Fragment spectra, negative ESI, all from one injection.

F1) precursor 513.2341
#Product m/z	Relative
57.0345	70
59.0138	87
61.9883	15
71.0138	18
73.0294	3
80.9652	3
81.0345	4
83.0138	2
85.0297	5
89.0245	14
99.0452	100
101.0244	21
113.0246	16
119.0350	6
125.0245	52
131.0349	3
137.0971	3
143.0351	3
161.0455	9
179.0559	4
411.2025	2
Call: The ion is C25H37O11-. Collision energy 27.5.
Fragment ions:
- 57.0345 = C3H5O-
- 59.0138 = C2H3O2-
- 71.0138 = C3H3O2-
- 85.0297 = C4H5O2-
- 89.0245 = C3H5O3-
- 99.0452 = C5H7O2-
- 101.0244 = C4H5O3-
- 113.0246 = C5H5O3-
- 119.0350 = C4H7O4-
- 125.0245 = C6H5O3-
- 161.0455 = C6H9O5-
- 179.0559 = C6H11O6-

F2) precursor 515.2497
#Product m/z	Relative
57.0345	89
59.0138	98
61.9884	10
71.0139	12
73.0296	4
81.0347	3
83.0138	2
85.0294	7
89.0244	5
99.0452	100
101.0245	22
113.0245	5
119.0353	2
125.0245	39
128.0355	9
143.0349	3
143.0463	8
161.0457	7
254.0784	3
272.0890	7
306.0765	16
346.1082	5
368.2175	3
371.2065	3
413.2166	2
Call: The ion is C25H39O11-. Class: Saccharolipids. Collision energy 27.5.
Fragment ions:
- 57.0345 = C3H5O-
- 59.0138 = C2H3O2-
- 71.0139 = C3H3O2-
- 85.0294 = C4H5O2-
- 89.0244 = C3H5O3-
- 99.0452 = C5H7O2-
- 101.0245 = C4H5O3-
- 113.0245 = C5H5O3-
- 125.0245 = C6H5O3-
- 161.0457 = C6H9O5-

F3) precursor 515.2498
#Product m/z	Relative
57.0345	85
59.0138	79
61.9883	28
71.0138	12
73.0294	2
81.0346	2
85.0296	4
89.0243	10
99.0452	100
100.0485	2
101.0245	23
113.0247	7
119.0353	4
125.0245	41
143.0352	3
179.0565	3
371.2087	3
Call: The ion is C25H39O11-. Class: Saccharolipids. Collision energy 27.5.
Fragment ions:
- 57.0345 = C3H5O-
- 59.0138 = C2H3O2-
- 71.0138 = C3H3O2-
- 89.0243 = C3H5O3-
- 99.0452 = C5H7O2-
- 101.0245 = C4H5O3-
- 113.0247 = C5H5O3-
- 125.0245 = C6H5O3-

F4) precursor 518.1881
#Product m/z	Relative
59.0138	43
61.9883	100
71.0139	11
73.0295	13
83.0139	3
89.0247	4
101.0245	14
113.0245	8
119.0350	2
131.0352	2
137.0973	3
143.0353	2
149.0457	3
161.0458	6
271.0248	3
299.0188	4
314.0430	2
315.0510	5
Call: Best ion formula, uncertain: C22H32NO13-. Collision energy 27.5.
Fragment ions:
- 59.0138 = C2H3O2-
- 71.0139 = C3H3O2-
- 73.0295 = C3H5O2-
- 101.0245 = C4H5O3-
- 113.0245 = C5H5O3-
- 161.0458 = C6H9O5-

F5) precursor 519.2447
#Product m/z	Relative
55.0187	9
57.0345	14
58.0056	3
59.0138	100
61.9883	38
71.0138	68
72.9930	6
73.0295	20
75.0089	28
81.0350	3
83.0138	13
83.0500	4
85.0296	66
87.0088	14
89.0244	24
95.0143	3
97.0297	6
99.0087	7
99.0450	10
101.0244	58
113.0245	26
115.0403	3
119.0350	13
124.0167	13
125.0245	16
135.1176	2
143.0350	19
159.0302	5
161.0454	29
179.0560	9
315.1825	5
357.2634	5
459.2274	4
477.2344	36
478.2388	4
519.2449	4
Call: The ion is C24H39O12-. Collision energy 27.5.
Fragment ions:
- 55.0187 = C3H3O-
- 57.0345 = C3H5O-
- 59.0138 = C2H3O2-
- 71.0138 = C3H3O2-
- 72.9930 = C2HO3-
- 73.0295 = C3H5O2-
- 75.0089 = C2H3O3-
- 83.0138 = C4H3O2-
- 83.0500 = C5H7O-
- 85.0296 = C4H5O2-
- 87.0088 = C3H3O3-
- 89.0244 = C3H5O3-
- 97.0297 = C5H5O2-
- 99.0087 = C4H3O3-
- 99.0450 = C5H7O2-
- 101.0244 = C4H5O3-
- 113.0245 = C5H5O3-
- 119.0350 = C4H7O4-
- 124.0167 = C6H4O3-•
- 125.0245 = C6H5O3-
- 143.0350 = C6H7O4-
- 159.0302 = C6H7O5-
- 161.0454 = C6H9O5-
- 179.0560 = C6H11O6-
- 315.1825 = C16H27O6-
- 477.2344 = C22H37O11- (C2H2O lost)
- 519.2449 = C24H39O12- precursor

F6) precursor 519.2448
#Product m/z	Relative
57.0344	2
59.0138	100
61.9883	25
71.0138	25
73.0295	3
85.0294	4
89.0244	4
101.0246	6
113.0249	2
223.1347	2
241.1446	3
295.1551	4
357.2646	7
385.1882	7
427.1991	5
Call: The ion is C24H39O12-. Collision energy 27.5.
Fragment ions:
- 59.0138 = C2H3O2-
- 71.0138 = C3H3O2-
- 85.0294 = C4H5O2-
- 101.0246 = C4H5O3-
- 295.1551 = C16H23O5-
- 357.2646 = C20H37O5- (C4H2O7 lost)
- 385.1882 = C19H29O8- (C5H10O4 lost)
- 427.1991 = C21H31O9- (C3H8O3 lost)

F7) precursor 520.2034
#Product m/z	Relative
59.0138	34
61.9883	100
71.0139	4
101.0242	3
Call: The ion is best explained as C22H34NO13-. Collision energy 27.5.
Fragment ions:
- 59.0138 = C2H3O2-
- 71.0139 = C3H3O2-

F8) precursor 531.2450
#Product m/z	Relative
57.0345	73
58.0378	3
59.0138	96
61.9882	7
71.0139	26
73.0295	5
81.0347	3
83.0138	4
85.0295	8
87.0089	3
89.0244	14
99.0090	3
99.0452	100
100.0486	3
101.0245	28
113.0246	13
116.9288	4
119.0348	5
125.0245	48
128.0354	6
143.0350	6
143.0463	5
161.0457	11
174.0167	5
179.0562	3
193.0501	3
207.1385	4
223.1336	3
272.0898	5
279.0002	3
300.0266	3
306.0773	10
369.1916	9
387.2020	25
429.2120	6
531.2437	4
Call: Ion C25H39O12-, likely [M-H]- of C25H40O12; structure open. Class: Saccharolipids. Collision energy 27.5.
Fragment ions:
- 57.0345 = C3H5O-
- 59.0138 = C2H3O2-
- 71.0139 = C3H3O2-
- 73.0295 = C3H5O2-
- 83.0138 = C4H3O2-
- 85.0295 = C4H5O2-
- 89.0244 = C3H5O3-
- 99.0452 = C5H7O2-
- 101.0245 = C4H5O3-
- 113.0246 = C5H5O3-
- 119.0348 = C4H7O4-
- 125.0245 = C6H5O3-
- 143.0350 = C6H7O4-
- 161.0457 = C6H9O5-
- 369.1916 = C19H29O7- (C6H10O5 lost)
- 387.2020 = C19H31O8- (C6H8O4 lost)
- 531.2437 = C25H39O12- precursor

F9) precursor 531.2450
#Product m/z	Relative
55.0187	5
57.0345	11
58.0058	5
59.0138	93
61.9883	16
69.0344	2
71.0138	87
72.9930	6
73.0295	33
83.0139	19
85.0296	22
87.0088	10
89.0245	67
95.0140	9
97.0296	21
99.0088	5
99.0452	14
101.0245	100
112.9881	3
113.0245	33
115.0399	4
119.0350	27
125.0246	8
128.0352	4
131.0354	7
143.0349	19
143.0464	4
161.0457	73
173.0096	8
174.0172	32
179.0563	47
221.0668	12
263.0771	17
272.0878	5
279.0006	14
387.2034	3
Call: The ion is C25H39O12-. Collision energy 27.5.
Fragment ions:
- 55.0187 = C3H3O-
- 57.0345 = C3H5O-
- 59.0138 = C2H3O2-
- 71.0138 = C3H3O2-
- 72.9930 = C2HO3-
- 73.0295 = C3H5O2-
- 83.0139 = C4H3O2-
- 85.0296 = C4H5O2-
- 87.0088 = C3H3O3-
- 89.0245 = C3H5O3-
- 95.0140 = C5H3O2-
- 97.0296 = C5H5O2-
- 99.0088 = C4H3O3-
- 99.0452 = C5H7O2-
- 101.0245 = C4H5O3-
- 113.0245 = C5H5O3-
- 115.0399 = C5H7O3-
- 119.0350 = C4H7O4-
- 125.0246 = C6H5O3-
- 131.0354 = C5H7O4-
- 143.0349 = C6H7O4-
- 161.0457 = C6H9O5-
- 173.0096 = C6H5O6-
- 174.0172 = C6H6O6-•
- 179.0563 = C6H11O6-
- 221.0668 = C8H13O7-
- 263.0771 = C10H15O8-
- 279.0006 = C8H7O11-

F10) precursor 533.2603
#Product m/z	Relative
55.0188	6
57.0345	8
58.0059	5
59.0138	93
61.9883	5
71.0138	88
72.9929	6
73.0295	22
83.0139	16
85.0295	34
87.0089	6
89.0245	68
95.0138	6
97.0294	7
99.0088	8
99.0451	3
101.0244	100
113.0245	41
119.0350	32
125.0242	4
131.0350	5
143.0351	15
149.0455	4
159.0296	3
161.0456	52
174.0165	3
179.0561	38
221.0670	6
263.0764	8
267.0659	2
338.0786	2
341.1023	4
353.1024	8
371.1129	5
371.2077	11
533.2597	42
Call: The ion is C25H41O12-. Collision energy 27.5.
Fragment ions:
- 55.0188 = C3H3O-
- 57.0345 = C3H5O-
- 59.0138 = C2H3O2-
- 71.0138 = C3H3O2-
- 72.9929 = C2HO3-
- 73.0295 = C3H5O2-
- 83.0139 = C4H3O2-
- 85.0295 = C4H5O2-
- 87.0089 = C3H3O3-
- 89.0245 = C3H5O3-
- 95.0138 = C5H3O2-
- 97.0294 = C5H5O2-
- 99.0088 = C4H3O3-
- 101.0244 = C4H5O3-
- 113.0245 = C5H5O3-
- 119.0350 = C4H7O4-
- 125.0242 = C6H5O3-
- 131.0350 = C5H7O4-
- 143.0351 = C6H7O4-
- 161.0456 = C6H9O5-
- 179.0561 = C6H11O6-
- 221.0670 = C8H13O7-
- 371.2077 = C19H31O7- (C6H10O5 lost)
- 533.2597 = C25H41O12- precursor

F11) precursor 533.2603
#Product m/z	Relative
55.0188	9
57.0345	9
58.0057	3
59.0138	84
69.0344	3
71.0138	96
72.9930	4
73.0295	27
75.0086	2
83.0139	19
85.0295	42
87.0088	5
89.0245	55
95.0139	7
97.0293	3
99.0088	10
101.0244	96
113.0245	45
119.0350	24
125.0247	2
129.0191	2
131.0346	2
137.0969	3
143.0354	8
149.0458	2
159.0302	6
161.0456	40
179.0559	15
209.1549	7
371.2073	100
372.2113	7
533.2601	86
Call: The ion is C25H41O12-. Collision energy 27.5.
Fragment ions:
- 55.0188 = C3H3O-
- 57.0345 = C3H5O-
- 59.0138 = C2H3O2-
- 71.0138 = C3H3O2-
- 72.9930 = C2HO3-
- 73.0295 = C3H5O2-
- 83.0139 = C4H3O2-
- 85.0295 = C4H5O2-
- 87.0088 = C3H3O3-
- 89.0245 = C3H5O3-
- 95.0139 = C5H3O2-
- 99.0088 = C4H3O3-
- 101.0244 = C4H5O3-
- 113.0245 = C5H5O3-
- 119.0350 = C4H7O4-
- 143.0354 = C6H7O4-
- 159.0302 = C6H7O5-
- 161.0456 = C6H9O5-
- 179.0559 = C6H11O6-
- 209.1549 = C13H21O2-
- 371.2073 = C19H31O7- (C6H10O5 lost)
- 533.2601 = C25H41O12- precursor

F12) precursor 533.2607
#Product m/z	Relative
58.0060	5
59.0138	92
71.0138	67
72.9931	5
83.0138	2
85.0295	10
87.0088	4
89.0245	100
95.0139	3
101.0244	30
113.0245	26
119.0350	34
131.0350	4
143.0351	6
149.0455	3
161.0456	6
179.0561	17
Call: The ion is C25H41O12-. Collision energy 27.5.
Fragment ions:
- 59.0138 = C2H3O2-
- 71.0138 = C3H3O2-
- 72.9931 = C2HO3-
- 85.0295 = C4H5O2-
- 89.0245 = C3H5O3-
- 101.0244 = C4H5O3-
- 113.0245 = C5H5O3-
- 119.0350 = C4H7O4-
- 143.0351 = C6H7O4-
- 161.0456 = C6H9O5-
- 179.0561 = C6H11O6-

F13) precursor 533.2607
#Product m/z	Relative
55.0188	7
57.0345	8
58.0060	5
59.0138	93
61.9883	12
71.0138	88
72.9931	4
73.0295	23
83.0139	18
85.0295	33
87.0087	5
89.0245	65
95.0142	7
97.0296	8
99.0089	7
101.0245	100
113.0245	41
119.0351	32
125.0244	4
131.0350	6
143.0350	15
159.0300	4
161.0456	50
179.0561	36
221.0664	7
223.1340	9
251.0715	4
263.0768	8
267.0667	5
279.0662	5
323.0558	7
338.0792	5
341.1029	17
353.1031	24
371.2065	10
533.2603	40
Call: The ion is C25H41O12-. Collision energy 27.5.
Fragment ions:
- 55.0188 = C3H3O-
- 57.0345 = C3H5O-
- 59.0138 = C2H3O2-
- 71.0138 = C3H3O2-
- 73.0295 = C3H5O2-
- 83.0139 = C4H3O2-
- 85.0295 = C4H5O2-
- 87.0087 = C3H3O3-
- 89.0245 = C3H5O3-
- 95.0142 = C5H3O2-
- 97.0296 = C5H5O2-
- 99.0089 = C4H3O3-
- 101.0245 = C4H5O3-
- 113.0245 = C5H5O3-
- 119.0351 = C4H7O4-
- 131.0350 = C5H7O4-
- 143.0350 = C6H7O4-
- 161.0456 = C6H9O5-
- 179.0561 = C6H11O6-
- 221.0664 = C8H13O7-
- 223.1340 = C13H19O3-
- 263.0768 = C10H15O8-
- 267.0667 = C16H11O4-
- 279.0662 = C17H11O4-
- 533.2603 = C25H41O12- precursor

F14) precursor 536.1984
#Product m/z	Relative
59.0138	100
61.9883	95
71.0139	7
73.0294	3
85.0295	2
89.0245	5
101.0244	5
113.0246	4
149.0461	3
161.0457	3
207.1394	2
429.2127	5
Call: The ion is best explained as C22H34NO14-. Collision energy 27.5.
Fragment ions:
- 59.0138 = C2H3O2-
- 71.0139 = C3H3O2-
- 89.0245 = C3H5O3-
- 101.0244 = C4H5O3-
- 113.0246 = C5H5O3-
- 429.2127 = C21H33O9- (CHNO5 lost)

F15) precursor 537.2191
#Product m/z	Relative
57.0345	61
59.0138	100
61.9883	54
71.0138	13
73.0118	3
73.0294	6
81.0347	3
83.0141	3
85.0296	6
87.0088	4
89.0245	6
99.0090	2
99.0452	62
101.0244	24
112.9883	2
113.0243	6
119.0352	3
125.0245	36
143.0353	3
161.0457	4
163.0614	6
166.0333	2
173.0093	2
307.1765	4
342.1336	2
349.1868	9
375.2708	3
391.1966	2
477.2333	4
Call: The ion is C23H37O14-. Collision energy 27.5.
Fragment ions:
- 57.0345 = C3H5O-
- 59.0138 = C2H3O2-
- 71.0138 = C3H3O2-
- 73.0294 = C3H5O2-
- 85.0296 = C4H5O2-
- 87.0088 = C3H3O3-
- 89.0245 = C3H5O3-
- 99.0452 = C5H7O2-
- 101.0244 = C4H5O3-
- 113.0243 = C5H5O3-
- 125.0245 = C6H5O3-
- 161.0457 = C6H9O5-
- 163.0614 = C6H11O5-
- 349.1868 = C16H29O8- (C7H8O6 lost)

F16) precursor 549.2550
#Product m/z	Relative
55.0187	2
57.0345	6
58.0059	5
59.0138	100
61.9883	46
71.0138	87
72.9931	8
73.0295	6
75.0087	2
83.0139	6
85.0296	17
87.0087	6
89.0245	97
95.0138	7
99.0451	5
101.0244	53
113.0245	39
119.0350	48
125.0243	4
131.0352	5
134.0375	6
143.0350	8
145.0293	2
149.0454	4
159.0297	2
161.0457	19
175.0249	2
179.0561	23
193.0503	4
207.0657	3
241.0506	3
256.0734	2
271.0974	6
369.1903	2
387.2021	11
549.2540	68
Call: The ion is C25H41O13-. Collision energy 27.5.
Fragment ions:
- 57.0345 = C3H5O-
- 59.0138 = C2H3O2-
- 71.0138 = C3H3O2-
- 72.9931 = C2HO3-
- 73.0295 = C3H5O2-
- 83.0139 = C4H3O2-
- 85.0296 = C4H5O2-
- 87.0087 = C3H3O3-
- 89.0245 = C3H5O3-
- 95.0138 = C5H3O2-
- 99.0451 = C5H7O2-
- 101.0244 = C4H5O3-
- 113.0245 = C5H5O3-
- 119.0350 = C4H7O4-
- 125.0243 = C6H5O3-
- 131.0352 = C5H7O4-
- 143.0350 = C6H7O4-
- 149.0454 = C5H9O5-
- 161.0457 = C6H9O5-
- 179.0561 = C6H11O6-
- 193.0503 = C10H9O4-
- 271.0974 = C16H15O4-
- 387.2021 = C19H31O8- (C6H10O5 lost)
- 549.2540 = C25H41O13- precursor

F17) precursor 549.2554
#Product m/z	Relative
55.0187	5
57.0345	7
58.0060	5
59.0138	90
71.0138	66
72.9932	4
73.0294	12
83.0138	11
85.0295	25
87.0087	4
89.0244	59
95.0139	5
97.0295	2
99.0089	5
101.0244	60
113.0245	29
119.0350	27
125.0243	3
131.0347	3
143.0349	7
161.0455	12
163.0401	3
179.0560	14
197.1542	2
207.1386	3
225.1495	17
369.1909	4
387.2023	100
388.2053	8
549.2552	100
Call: The ion is C25H41O13-. Collision energy 27.5.
Fragment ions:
- 55.0187 = C3H3O-
- 57.0345 = C3H5O-
- 59.0138 = C2H3O2-
- 71.0138 = C3H3O2-
- 72.9932 = C2HO3-
- 73.0294 = C3H5O2-
- 83.0138 = C4H3O2-
- 85.0295 = C4H5O2-
- 89.0244 = C3H5O3-
- 95.0139 = C5H3O2-
- 99.0089 = C4H3O3-
- 101.0244 = C4H5O3-
- 113.0245 = C5H5O3-
- 119.0350 = C4H7O4-
- 143.0349 = C6H7O4-
- 161.0455 = C6H9O5-
- 179.0560 = C6H11O6-
- 225.1495 = C13H21O3-
- 387.2023 = C19H31O8- (C6H10O5 lost)
- 549.2552 = C25H41O13- precursor

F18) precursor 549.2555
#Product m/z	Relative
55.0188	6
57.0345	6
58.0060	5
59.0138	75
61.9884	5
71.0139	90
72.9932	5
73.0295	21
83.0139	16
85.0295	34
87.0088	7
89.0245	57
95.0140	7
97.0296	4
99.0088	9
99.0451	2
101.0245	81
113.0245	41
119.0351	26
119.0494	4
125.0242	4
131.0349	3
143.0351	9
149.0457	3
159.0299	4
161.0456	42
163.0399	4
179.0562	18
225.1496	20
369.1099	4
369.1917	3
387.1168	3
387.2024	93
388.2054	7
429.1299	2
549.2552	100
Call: The ion is C25H41O13-. Collision energy 27.5.
Fragment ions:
- 55.0188 = C3H3O-
- 57.0345 = C3H5O-
- 59.0138 = C2H3O2-
- 71.0139 = C3H3O2-
- 72.9932 = C2HO3-
- 73.0295 = C3H5O2-
- 83.0139 = C4H3O2-
- 85.0295 = C4H5O2-
- 87.0088 = C3H3O3-
- 89.0245 = C3H5O3-
- 95.0140 = C5H3O2-
- 97.0296 = C5H5O2-
- 99.0088 = C4H3O3-
- 101.0245 = C4H5O3-
- 113.0245 = C5H5O3-
- 119.0351 = C4H7O4-
- 119.0494 = C8H7O-
- 125.0242 = C6H5O3-
- 143.0351 = C6H7O4-
- 159.0299 = C6H7O5-
- 161.0456 = C6H9O5-
- 163.0399 = C9H7O3-
- 179.0562 = C6H11O6-
- 225.1496 = C13H21O3-
- 387.2024 = C19H31O8- (C6H10O5 lost)
- 549.2552 = C25H41O13- precursor

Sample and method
Source given for the study: Allium macrostemon
Acquired on: Q Exactive
Project: Reference metabolome of Allium macrostemon, several tissues, redundant spectra removed
